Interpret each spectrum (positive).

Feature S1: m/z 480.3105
339.289 100 C21H39O3+
480.309 25 C23H47NO7P+ precursor
462.298 21 C23H45NO6P+ loss of H2O
89.060 14 C4H9O2+
133.086 12
225.184 8 C14H25O2+
325.253 7
308.294 7 C20H38NO+
371.258 5
177.113 4 C8H17O4+
Interpretation: Lipid: LPE 18:1 (C23H46NO7P, [M+H]+). RT = 6.7 min

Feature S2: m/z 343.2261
343.227 100 C22H31O3+ precursor
151.039 84 C8H7O3+
325.216 74 C22H29O2+ loss of H2O
95.086 54 C7H11+
109.101 45 C8H13+
81.070 36 C6H9+
123.117 19 C9H15+
307.205 19 C22H27O+ loss of 2 H2O
191.070 15 C11H11O3+
147.081 11 C10H11O+
Interpretation: C22H30O3, [M+H]+: 2-Hydroxy-6-[(8Z,11Z)-8,11,14-pentadecatrien-1-yl]benzoic acid or an isomer (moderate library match). c1(C(=O)O)c(O)cccc1CCCCCCCC=CCC=CCC=C Branching and double-bond position are not determined by this spectrum. RT = 7.9 min

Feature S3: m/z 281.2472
141.127 100 C9H17O+
81.070 70 C6H9+
97.102 53 C7H13+
83.086 50 C6H11+
123.117 50 C9H15+
95.086 47 C7H11+
109.101 41 C8H13+
107.086 31 C8H11+
245.226 30 C18H29+ loss of 2 H2O
111.117 27 C8H15+
Interpretation: C18H33O2+ fits the precursor and fragments; [M+H]+ of C18H32O2. Structure not assigned. RT = 7.3 min

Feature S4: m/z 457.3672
411.362 100 C29H47O+ loss of CH2O2
439.357 16 C30H47O2+ loss of H2O
203.179 15 C15H23+
191.179 14 C14H23+
163.148 10 C12H19+
95.086 7 C7H11+
393.351 7 C29H45+ loss of CH2O2 + H2O
189.164 6 C14H21+
231.211 5 C17H27+
297.257 5 C22H33+
Interpretation: Level 2: Ursolic acid | C30H48O3 | [M+H]+ | CC1CCC2(C(=O)O)CCC3(C)C(=CCC4C5(C)CCC(O)C(C)(C)C5CCC43C)C2C1C The isomer Oleanolic acid (CC1(C)CCC2(C(=O)O)CCC3(C)C(=CCC4C5(C)CCC(O)C(C)(C)C5CCC43C)C2C1) fits about as well. RT = 7.9 min

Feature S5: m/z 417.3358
399.325 100 C27H43O2+ loss of H2O
381.315 20 C27H41O+ loss of 2 H2O
417.336 20 C27H45O3+ precursor
135.117 7 C10H15+
161.132 7 C12H17+
95.086 6 C7H11+
81.070 5 C6H9+
353.321 5
109.101 5 C8H13+
147.117 5 C11H15+
Interpretation: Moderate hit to 3-hydroxy-5-cholestenoic acid, CC(CCCC(C)C1CCC2C3CC=C4CC(O)CCC4(C)C3CCC12C)C(=O)O; C27H44O3 as [M+H]+. The formula is firmer than the structure. Class: Lipids and lipid-like molecules / Steroids and steroid derivatives. RT = 8.1 min

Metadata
Sample origin: Homo sapiens
Mass spectrometer: Q Exactive
This injection: material: feces; method: Q Exactive
Title: AMG SeedGrant
